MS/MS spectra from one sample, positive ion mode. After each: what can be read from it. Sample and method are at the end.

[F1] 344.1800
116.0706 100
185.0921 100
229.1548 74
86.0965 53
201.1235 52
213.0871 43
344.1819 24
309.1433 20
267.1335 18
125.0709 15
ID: Likely formula C15H25N3O6 ([M+H]+, ion C15H26N3O6+). Estimated probability 0.99. Eluted at 88 s.
Fragment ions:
  86.0965 C5H12N+
  116.0706 C5H10NO2+
  125.0709 C6H9N2O+
  185.0921 C8H13N2O3+
  201.1235 C9H17N2O3+
  213.0871 C9H13N2O4+
  229.1548 C11H21N2O3+
  267.1335 C13H19N2O4+
  309.1433 C15H21N2O5+
  344.1819 precursor

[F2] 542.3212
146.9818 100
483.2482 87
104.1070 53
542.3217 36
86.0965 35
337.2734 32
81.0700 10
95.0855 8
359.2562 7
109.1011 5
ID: Ion formula C26H50NNaO7P+; adduct and structure open. Likely class: Glycerophospholipids. Estimated probability 0.98. Eluted at 301 s.
Fragment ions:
  81.0700 C6H9+
  86.0965 C5H12N+
  95.0855 C7H11+
  104.1070 C5H14NO+
  109.1011 C8H13+
  146.9818 C2H5NaO4P+
  483.2482 C23H41NaO7P+
  542.3217 precursor

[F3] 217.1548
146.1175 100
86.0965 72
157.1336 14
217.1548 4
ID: Likely formula C10H20N2O3 ([M+H]+, ion C10H21N2O3+). Likely class: Carboxylic acids and derivatives. Estimated probability 0.99. Eluted at 104 s.
Fragment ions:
  86.0965 C5H12N+
  146.1175 C7H16NO2+
  157.1336 C8H17N2O+
  217.1548 precursor

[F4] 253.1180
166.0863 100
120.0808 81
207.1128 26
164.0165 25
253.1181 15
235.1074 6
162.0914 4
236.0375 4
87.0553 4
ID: Ion formula C12H17N2O4+; adduct and structure open. Likely class: Carboxylic acids and derivatives. Estimated probability 1.00. Eluted at 49 s.
Fragment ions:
  120.0808 C8H10N+
  162.0914 C10H12NO+
  166.0863 C9H12NO2+
  207.1128 C11H15N2O2+
  235.1074 C12H15N2O3+
  253.1181 precursor

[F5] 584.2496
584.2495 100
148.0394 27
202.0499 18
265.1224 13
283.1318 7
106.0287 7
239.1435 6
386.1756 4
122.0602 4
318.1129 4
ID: Neutral formula C31H37NO10 ([M+H]+); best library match Pyripyropene A, SMILES O(C(C)=O)C1CC2C(C)(COC(C)=O)C(OC(C)=O)CCC2(C)C2C(O)c3c(cc(-c4cccnc4)oc3=O)OC12C. No standard was run, so an isomer is possible. Compound class: Lipids and lipid-like molecules / Steroids and steroid derivatives. Eluted at 262 s.
Fragment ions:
  106.0287 C6H4NO+
  122.0602 C7H8NO+
  148.0394 C8H6NO2+
  202.0499 C11H8NO3+
  239.1435 C17H19O+
  265.1224 C18H17O2+
  283.1318 C18H19O3+
  318.1129 C20H16NO3+
  386.1756 C25H24NO3+
  584.2495 precursor

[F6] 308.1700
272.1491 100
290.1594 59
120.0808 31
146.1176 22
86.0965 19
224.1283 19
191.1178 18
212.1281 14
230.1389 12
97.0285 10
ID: Likely formula C13H25NO7 ([M+H]+, ion C13H26NO7+). Likely class: Carboxylic acids and derivatives. Estimated probability 0.93. Eluted at 63 s.
Fragment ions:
  86.0965 C5H12N+
  97.0285 C5H5O2+
  120.0808 C8H10N+
  146.1176 C7H16NO2+
  212.1281 C11H18NO3+
  224.1283 C12H18NO3+
  230.1389 C11H20NO4+
  272.1491 C13H22NO5+
  290.1594 C13H24NO6+

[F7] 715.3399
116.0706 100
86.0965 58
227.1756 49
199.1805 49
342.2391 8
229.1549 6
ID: C32H51N4O14+ fits the precursor and fragments; [M+H]+ of C32H50N4O14. Structure not assigned. Eluted at 119 s.
Fragment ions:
  86.0965 C5H12N+
  116.0706 C5H10NO2+
  199.1805 C11H23N2O+
  227.1756 C12H23N2O2+
  229.1549 C11H21N2O3+
  342.2391 C17H32N3O4+

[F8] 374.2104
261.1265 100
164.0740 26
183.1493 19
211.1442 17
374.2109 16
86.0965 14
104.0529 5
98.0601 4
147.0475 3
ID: Likely formula C17H31N3O4S ([M+H]+, ion C17H32N3O4S+). Likely class: Carboxylic acids and derivatives. Estimated probability 0.99. Eluted at 150 s.
Fragment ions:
  86.0965 C5H12N+
  104.0529 C4H10NS+
  164.0740 C6H14NO2S+
  183.1493 C10H19N2O+
  211.1442 C11H19N2O2+
  261.1265 C11H21N2O3S+
  374.2109 precursor

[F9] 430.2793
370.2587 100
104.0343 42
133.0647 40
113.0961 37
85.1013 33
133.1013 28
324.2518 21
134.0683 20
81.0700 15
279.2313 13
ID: Likely formula C22H39NO7 ([M+H]+, ion C22H40NO7+). Estimated probability 0.90. Eluted at 252 s.
Candidates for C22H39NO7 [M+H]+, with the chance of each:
  11% CCCCCCC(=O)CCCCCCC=CC(OC(C)=O)C(O)C(O)C(N)C(=O)O (in silico)
  4% CCCCCCC(=O)CCCCCCC=CC(O)C(OC(C)=O)C(O)C(N)C(=O)O (in silico)
  85% something else
Fragment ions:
  81.0700 C6H9+
  85.1013 C6H13+
  104.0343 C3H6NO3+
  113.0961 C7H13O+
  133.0647 C9H9O+
  133.1013 C10H13+
  279.2313 C18H31O2+
  324.2518 C19H34NO3+
  370.2587 C20H36NO5+

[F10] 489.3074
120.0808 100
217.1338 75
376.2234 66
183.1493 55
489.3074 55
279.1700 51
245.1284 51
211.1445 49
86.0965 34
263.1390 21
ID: Likely formula C26H40N4O5 ([M+H]+, ion C26H41N4O5+). Likely class: Polypeptides. Estimated probability 0.98. Eluted at 190 s.
Fragment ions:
  86.0965 C5H12N+
  120.0808 C8H10N+
  183.1493 C10H19N2O+
  211.1445 C11H19N2O2+
  217.1338 C13H17N2O+
  245.1284 C14H17N2O2+
  263.1390 C14H19N2O3+
  279.1700 C15H23N2O3+
  376.2234 C20H30N3O4+
  489.3074 precursor

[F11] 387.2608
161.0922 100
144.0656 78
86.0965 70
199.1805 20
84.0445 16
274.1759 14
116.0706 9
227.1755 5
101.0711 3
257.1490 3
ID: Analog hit: isoleucylisoleucyllysine | CCC(C)C(N)C(=O)NC(C(=O)NC(CCCCN)C(=O)O)C(C)CC | [M+H]+ | delta +13.9793 | +O -H2. That gives C18H34N4O5 ([M+H]+). Reads as CH2 oxidized to a carbonyl. The link is tentative. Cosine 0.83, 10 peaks. Eluted at 114 s.
Fragment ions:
  84.0445 C4H6NO+
  86.0965 C5H12N+
  116.0706 C5H10NO2+
  144.0656 C6H10NO3+
  161.0922 C6H13N2O3+
  199.1805 C11H23N2O+
  227.1755 C12H23N2O2+
  274.1759 C12H24N3O4+

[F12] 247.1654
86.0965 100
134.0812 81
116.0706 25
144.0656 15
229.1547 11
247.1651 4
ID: Likely formula C11H22N2O4 ([M+H]+, ion C11H23N2O4+). Likely class: Carboxylic acids and derivatives. Estimated probability 1.00. Eluted at 55 s.
Candidates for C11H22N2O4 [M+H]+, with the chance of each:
  10% CCC(C)C(N)C(=O)NC(C(=O)OC)C(C)O (in silico)
  90% something else
Fragment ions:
  86.0965 C5H12N+
  116.0706 C5H10NO2+
  134.0812 C5H12NO3+
  144.0656 C6H10NO3+
  229.1547 C11H21N2O3+
  247.1651 precursor

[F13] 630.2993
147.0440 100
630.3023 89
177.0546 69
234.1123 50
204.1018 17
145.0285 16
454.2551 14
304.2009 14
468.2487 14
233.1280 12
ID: Likely formula C32H43N3O10 ([M+H]+, ion C32H44N3O10+). Likely class: Cinnamic acids and derivatives. Estimated probability 0.99. Eluted at 130 s.
Fragment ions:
  145.0285 C9H5O2+
  147.0440 C9H7O2+
  177.0546 C10H9O3+
  204.1018 C12H14NO2+
  233.1280 C13H17N2O2+
  234.1123 C13H16NO3+
  304.2009 C17H26N3O2+
  454.2551 C22H36N3O7+
  468.2487 C26H34N3O5+
  630.3023 precursor

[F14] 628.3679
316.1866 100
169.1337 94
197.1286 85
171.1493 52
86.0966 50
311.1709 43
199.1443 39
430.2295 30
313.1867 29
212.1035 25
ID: Likely formula C28H49N7O9 ([M+H]+, ion C28H50N7O9+). Likely class: Polypeptides. Estimated probability 0.93. Eluted at 107 s.
Fragment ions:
  86.0966 C5H12N+
  169.1337 C9H17N2O+
  171.1493 C9H19N2O+
  197.1286 C10H17N2O2+
  199.1443 C10H19N2O2+
  212.1035 C9H14N3O3+
  430.2295 C18H32N5O7+

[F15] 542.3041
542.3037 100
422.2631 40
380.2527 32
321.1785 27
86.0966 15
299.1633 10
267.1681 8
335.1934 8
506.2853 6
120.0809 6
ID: Ion formula C24H45N3NaO9+; adduct and structure open. Estimated probability 0.95. Eluted at 177 s.
Fragment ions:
  86.0966 C5H12N+
  120.0809 C8H10N+
  267.1681 C12H24N2NaO3+
  321.1785 C15H26N2NaO4+
  335.1934 C16H28N2NaO4+
  380.2527 C18H35N3NaO4+
  542.3037 precursor

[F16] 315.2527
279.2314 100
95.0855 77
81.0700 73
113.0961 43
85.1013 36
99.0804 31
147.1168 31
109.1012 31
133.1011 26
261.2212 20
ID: Likely formula C18H34O4 ([M+H]+, ion C18H35O4+). Estimated probability 0.80. Eluted at 290 s.
Candidates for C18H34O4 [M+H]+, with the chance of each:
  10% 18-hydroxy-(9,10)-epoxy-octadecanoate, O=C(O)CCCCCCCC1OC1CCCCCCCCO
  90% something else
Fragment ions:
  81.0700 C6H9+
  85.1013 C6H13+
  95.0855 C7H11+
  99.0804 C6H11O+
  109.1012 C8H13+
  113.0961 C7H13O+
  133.1011 C10H13+
  147.1168 C11H15+
  261.2212 C18H29O+
  279.2314 C18H31O2+

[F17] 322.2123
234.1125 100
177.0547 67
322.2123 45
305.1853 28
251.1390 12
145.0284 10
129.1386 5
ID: Ion formula C17H28N3O3+; adduct and structure open. Likely class: Phenols. Estimated probability 0.99. Eluted at 154 s.
Fragment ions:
  129.1386 C7H17N2+
  145.0284 C9H5O2+
  177.0547 C10H9O3+
  234.1125 C13H16NO3+
  251.1390 C13H19N2O3+
  305.1853 C17H25N2O3+
  322.2123 precursor

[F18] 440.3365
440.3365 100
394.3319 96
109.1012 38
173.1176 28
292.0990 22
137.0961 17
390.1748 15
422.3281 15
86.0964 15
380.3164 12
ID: Ion formula C25H46NO5+; adduct and structure open. Estimated probability 1.00. Eluted at 297 s.
Fragment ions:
  86.0964 C5H12N+
  109.1012 C8H13+
  137.0961 C9H13O+
  173.1176 C9H17O3+
  380.3164 C23H42NO3+
  394.3319 C24H44NO3+
  422.3281 C25H44NO4+
  440.3365 precursor

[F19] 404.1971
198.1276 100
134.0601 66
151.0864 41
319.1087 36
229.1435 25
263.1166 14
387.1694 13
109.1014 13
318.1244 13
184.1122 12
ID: Likely formula C24H25N3O3 ([M+H]+, ion C24H26N3O3+). Estimated probability 0.99. Eluted at 277 s.
Candidates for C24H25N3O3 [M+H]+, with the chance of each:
  12% C=CC(C)(C)C12CC3(O)C(=O)N(C)c4ccccc4C(=O)N3C1Nc1ccccc12
  3% CC(C)=CCn1cc(CC2(O)NC(=O)c3ccccc3N(C)C2=O)c2ccccc21 (in silico)
  85% something else
Fragment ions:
  109.1014 C8H13+
  134.0601 C8H8NO+
  151.0864 C8H11N2O+
  184.1122 C13H14N+
  198.1276 C14H16N+
  263.1166 C17H15N2O+
  318.1244 C19H16N3O2+
  319.1087 C19H15N2O3+
  387.1694 C24H23N2O3+

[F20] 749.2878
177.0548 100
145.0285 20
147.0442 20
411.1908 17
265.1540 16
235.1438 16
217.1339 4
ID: Precursor ion composition C32H50N2O16P+; no structure assigned. Eluted at 204 s.
Fragment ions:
  145.0285 C9H5O2+
  147.0442 C9H7O2+
  177.0548 C10H9O3+
  235.1438 C13H19N2O2+
  265.1540 C14H21N2O3+

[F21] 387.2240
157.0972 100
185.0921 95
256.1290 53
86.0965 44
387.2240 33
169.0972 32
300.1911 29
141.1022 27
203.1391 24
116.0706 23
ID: Likely formula C17H30N4O6 ([M+H]+, ion C17H31N4O6+). Likely class: Polypeptides. Estimated probability 1.00. Eluted at 99 s.
Fragment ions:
  86.0965 C5H12N+
  116.0706 C5H10NO2+
  141.1022 C7H13N2O+
  157.0972 C7H13N2O2+
  169.0972 C8H13N2O2+
  185.0921 C8H13N2O3+
  203.1391 C9H19N2O3+
  256.1290 C11H18N3O4+
  300.1911 C14H26N3O4+
  387.2240 precursor

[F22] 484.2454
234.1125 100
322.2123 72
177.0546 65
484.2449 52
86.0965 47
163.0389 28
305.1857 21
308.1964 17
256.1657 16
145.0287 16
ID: Ion formula C26H34N3O6+; adduct and structure open. Estimated probability 1.00. Eluted at 145 s.
Fragment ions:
  86.0965 C5H12N+
  145.0287 C9H5O2+
  163.0389 C9H7O3+
  177.0546 C10H9O3+
  234.1125 C13H16NO3+
  256.1657 C12H22N3O3+
  305.1857 C17H25N2O3+
  308.1964 C16H26N3O3+
  322.2123 C17H28N3O3+
  484.2449 precursor

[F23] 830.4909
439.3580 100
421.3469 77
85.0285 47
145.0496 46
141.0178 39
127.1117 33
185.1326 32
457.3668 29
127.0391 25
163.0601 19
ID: Likely formula C42H68O15 ([M+NH4]+, ion C42H72NO15+). Likely class: Steroids and steroid derivatives. Estimated probability 0.92. Eluted at 238 s.
Fragment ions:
  85.0285 C4H5O2+
  127.0391 C6H7O3+
  127.1117 C8H15O+
  141.0178 C6H5O4+
  145.0496 C6H9O4+
  163.0601 C6H11O5+
  185.1326 C14H17+
  421.3469 C30H45O+
  439.3580 C30H47O2+
  457.3668 C30H49O3+

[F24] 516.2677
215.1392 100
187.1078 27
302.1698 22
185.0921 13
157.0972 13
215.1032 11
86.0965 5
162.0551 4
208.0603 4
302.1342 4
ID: Likely formula C22H37N5O9 ([M+H]+, ion C22H38N5O9+). Likely class: Polypeptides. Estimated probability 0.99. Eluted at 100 s.
Candidates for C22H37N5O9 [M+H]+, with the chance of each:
  12% CC(C)C(NC(=O)C1CCCN1C(=O)C(CO)NC(=O)C(NC(=O)C(N)CC(=O)O)C(C)C)C(=O)O (in silico)
  88% something else
Fragment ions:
  86.0965 C5H12N+
  157.0972 C7H13N2O2+
  185.0921 C8H13N2O3+
  187.1078 C8H15N2O3+
  215.1032 C9H15N2O4+
  215.1392 C10H19N2O3+
  302.1698 C13H24N3O5+

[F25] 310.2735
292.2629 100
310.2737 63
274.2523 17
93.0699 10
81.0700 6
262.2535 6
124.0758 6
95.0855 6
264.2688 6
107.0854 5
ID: Ion formula C19H36NO2+; adduct and structure open. Estimated probability 0.99. Eluted at 284 s.
Fragment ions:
  81.0700 C6H9+
  93.0699 C7H9+
  95.0855 C7H11+
  107.0854 C8H11+
  124.0758 C7H10NO+
  262.2535 C18H32N+
  264.2688 C18H34N+
  274.2523 C19H32N+
  292.2629 C19H34NO+
  310.2737 precursor

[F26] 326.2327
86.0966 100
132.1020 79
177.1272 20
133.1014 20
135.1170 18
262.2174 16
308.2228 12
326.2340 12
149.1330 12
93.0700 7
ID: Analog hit: 3-hydroxylauroyl leucine | CCCCCCCCCC(O)CC(=O)NC(CC(C)C)C(=O)O | [M+H]+ | delta -4.0313 | -H4. Formula C18H31NO4, [M+H]+. Suggests four fewer hydrogens (two more double bonds or rings). The formula is firmer than the structure. Eluted at 215 s.
Fragment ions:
  86.0966 C5H12N+
  93.0700 C7H9+
  132.1020 C6H14NO2+
  177.1272 C12H17O+
  262.2174 C17H28NO+
  308.2228 C18H30NO3+
  326.2340 precursor

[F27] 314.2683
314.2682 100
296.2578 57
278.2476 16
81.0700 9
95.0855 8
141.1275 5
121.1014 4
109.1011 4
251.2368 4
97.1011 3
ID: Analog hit: FA 18:2;O | [M+H]+ | delta +17.0265 | +H3N. That gives C18H36NO3+. The scaffold is a hypothesis. Eluted at 240 s.
Fragment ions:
  81.0700 C6H9+
  95.0855 C7H11+
  97.1011 C7H13+
  109.1011 C8H13+
  121.1014 C9H13+
  251.2368 C17H31O+
  278.2476 C18H32NO+
  296.2578 C18H34NO2+
  314.2682 precursor

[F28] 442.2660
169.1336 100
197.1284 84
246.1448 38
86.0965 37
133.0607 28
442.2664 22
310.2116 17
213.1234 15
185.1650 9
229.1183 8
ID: Likely formula C20H35N5O6 ([M+H]+, ion C20H36N5O6+). Likely class: Polypeptides. Estimated probability 0.97. Eluted at 79 s.
Candidates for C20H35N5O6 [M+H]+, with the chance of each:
  7% CC(C)CC(NC(=O)C(NC(=O)C1CCCN1)C(C)C)C(=O)NC(CC(N)=O)C(=O)O (in silico)
  6% CCC(C)C(NC(=O)C(NC(=O)C1CCCN1)C(C)C)C(=O)NC(CC(N)=O)C(=O)O (in silico)
  87% something else
Fragment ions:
  86.0965 C5H12N+
  133.0607 C4H9N2O3+
  169.1336 C9H17N2O+
  185.1650 C10H21N2O+
  197.1284 C10H17N2O2+
  213.1234 C10H17N2O3+
  229.1183 C10H17N2O4+
  246.1448 C10H20N3O4+
  310.2116 C16H28N3O3+
  442.2664 precursor

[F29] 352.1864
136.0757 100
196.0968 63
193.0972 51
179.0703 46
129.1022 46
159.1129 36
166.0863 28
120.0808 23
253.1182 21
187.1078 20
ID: Likely formula C17H25N3O5 ([M+H]+, ion C17H26N3O5+). Estimated probability 1.00. Eluted at 123 s.
Fragment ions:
  120.0808 C8H10N+
  129.1022 C6H13N2O+
  136.0757 C8H10NO+
  159.1129 C7H15N2O2+
  166.0863 C9H12NO2+
  179.0703 C10H11O3+
  187.1078 C8H15N2O3+
  193.0972 C10H13N2O2+
  196.0968 C10H14NO3+
  253.1182 C12H17N2O4+

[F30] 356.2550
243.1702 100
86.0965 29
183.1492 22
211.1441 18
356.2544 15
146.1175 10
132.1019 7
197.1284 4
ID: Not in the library, but it fragments like diprotin A (CCC(C)C(N)C(=O)N1CCCC1C(=O)NC(C(=O)O)C(C)CC) offset by +14.0157 = +CH2. So [M+H]+ of C18H33N3O4. Treat the relationship as a lead only. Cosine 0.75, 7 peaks. Eluted at 168 s.
Fragment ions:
  86.0965 C5H12N+
  132.1019 C6H14NO2+
  146.1175 C7H16NO2+
  183.1492 C10H19N2O+
  211.1441 C11H19N2O2+
  243.1702 C12H23N2O3+
  356.2544 precursor

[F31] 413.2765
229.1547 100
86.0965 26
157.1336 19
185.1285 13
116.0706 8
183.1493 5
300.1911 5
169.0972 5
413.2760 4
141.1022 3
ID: Likely formula C20H36N4O5 ([M+H]+, ion C20H37N4O5+). Likely class: Polypeptides. Estimated probability 0.98. Eluted at 148 s.
Fragment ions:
  86.0965 C5H12N+
  116.0706 C5H10NO2+
  157.1336 C8H17N2O+
  169.0972 C8H13N2O2+
  183.1493 C10H19N2O+
  185.1285 C9H17N2O2+
  229.1547 C11H21N2O3+
  300.1911 C14H26N3O4+
  413.2760 precursor

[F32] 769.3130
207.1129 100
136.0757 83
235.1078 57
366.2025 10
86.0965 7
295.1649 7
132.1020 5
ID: No confident match or formula. Eluted at 123 s.

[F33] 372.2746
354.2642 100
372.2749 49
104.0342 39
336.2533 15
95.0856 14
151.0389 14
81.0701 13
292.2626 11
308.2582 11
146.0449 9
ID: Ion formula C20H38NO5+; adduct and structure open. Estimated probability 1.00. Eluted at 247 s.
Fragment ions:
  81.0701 C6H9+
  95.0856 C7H11+
  104.0342 C3H6NO3+
  146.0449 C5H8NO4+
  151.0389 C8H7O3+
  292.2626 C19H34NO+
  308.2582 C19H34NO2+
  336.2533 C20H34NO3+
  354.2642 C20H36NO4+
  372.2749 precursor

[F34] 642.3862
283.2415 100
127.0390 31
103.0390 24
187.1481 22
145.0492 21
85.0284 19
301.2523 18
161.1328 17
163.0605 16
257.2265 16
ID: Likely formula C33H52O11 ([M+NH4]+, ion C33H56NO11+). Likely class: Steroids and steroid derivatives. Estimated probability 0.95. Eluted at 232 s.
Fragment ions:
  85.0284 C4H5O2+
  103.0390 C4H7O3+
  127.0390 C6H7O3+
  145.0492 C6H9O4+
  161.1328 C12H17+
  163.0605 C6H11O5+
  187.1481 C14H19+
  257.2265 C19H29+
  283.2415 C21H31+
  301.2523 C21H33O+

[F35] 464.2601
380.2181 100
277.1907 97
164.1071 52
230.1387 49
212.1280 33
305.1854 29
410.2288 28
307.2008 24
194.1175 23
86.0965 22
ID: Likely formula C20H37N3O9 ([M+H]+, ion C20H38N3O9+). Likely class: Carboxylic acids and derivatives. Estimated probability 0.98. Eluted at 66 s.
Candidates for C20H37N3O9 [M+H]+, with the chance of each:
  11% CC(C)CC(NCC(=O)C(O)C(O)C(O)CO)C(=O)NC(CC(C)C)C(=O)NCC(=O)O (in silico)
  89% something else
Fragment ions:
  86.0965 C5H12N+
  164.1071 C10H14NO+
  194.1175 C11H16NO2+
  212.1280 C11H18NO3+
  230.1387 C11H20NO4+
  305.1854 C17H25N2O3+
  307.2008 C17H27N2O3+
  380.2181 C19H30N3O5+
  410.2288 C20H32N3O6+

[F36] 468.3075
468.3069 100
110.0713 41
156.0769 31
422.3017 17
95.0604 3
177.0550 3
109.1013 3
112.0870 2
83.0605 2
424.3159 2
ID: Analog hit: *NC(Cc1cnc[nH]1)C(=O)O with * = one 13:1 alkyl chain | [M+H]+ | delta +132.0423 | +C5H8O4. Formula C24H41N3O6, [M+H]+. The link is tentative. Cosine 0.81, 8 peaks. Eluted at 192 s.
Fragment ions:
  83.0605 C4H7N2+
  95.0604 C5H7N2+
  110.0713 C5H8N3+
  112.0870 C5H10N3+
  156.0769 C6H10N3O2+
  422.3017 C23H40N3O4+
  424.3159 C23H42N3O4+
  468.3069 precursor

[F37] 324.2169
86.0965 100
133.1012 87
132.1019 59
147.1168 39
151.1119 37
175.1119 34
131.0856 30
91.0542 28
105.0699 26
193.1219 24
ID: JA-L-Ile, CCC=CCC1C(=O)CCC1CC(=O)NC(C(=O)O)C(C)CC or a close isomer (C18H29NO4, [M+H]+). Likely class: Carboxylic acids and derivatives. Estimated probability 0.91. Eluted at 159 s.
Candidates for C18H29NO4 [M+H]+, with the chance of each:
  91% JA-L-Ile, CCC=CCC1C(=O)CCC1CC(=O)NC(C(=O)O)C(C)CC
  3% CCC=CCC1C(=O)CCC1CC(=O)NC(CC(C)C)C(=O)O
  6% something else
Fragment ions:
  86.0965 C5H12N+
  91.0542 C7H7+
  105.0699 C8H9+
  131.0856 C10H11+
  132.1019 C6H14NO2+
  133.1012 C10H13+
  147.1168 C11H15+
  151.1119 C10H15O+
  175.1119 C12H15O+
  193.1219 C12H17O2+

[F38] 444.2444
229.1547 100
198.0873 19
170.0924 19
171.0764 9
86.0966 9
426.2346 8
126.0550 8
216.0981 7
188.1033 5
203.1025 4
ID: Likely formula C19H33N5O7 ([M+H]+, ion C19H34N5O7+). Likely class: Polypeptides. Estimated probability 1.00. Eluted at 95 s.
Fragment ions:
  86.0966 C5H12N+
  126.0550 C6H8NO2+
  170.0924 C7H12N3O2+
  171.0764 C7H11N2O3+
  188.1033 C7H14N3O3+
  198.0873 C8H12N3O3+
  203.1025 C8H15N2O4+
  216.0981 C8H14N3O4+
  229.1547 C11H21N2O3+
  426.2346 C19H32N5O6+

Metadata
Species: Zea mays
Mass spectrometer: Q-Exactive
Preparation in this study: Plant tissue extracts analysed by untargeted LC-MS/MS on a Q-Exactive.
Study design: Time-course metabolomics of sprouting corn seeds, roots and sprouts, comparing uninoculated controls with seeds treated with Bacillus subtilis (SRF) and a wild-type Bacillus strain (WT). The design samples four time points across plant tissues.
Sample metadata: material: seed; treatment: uninoculated control; time: time point T4
Title: Corn Time Laps II
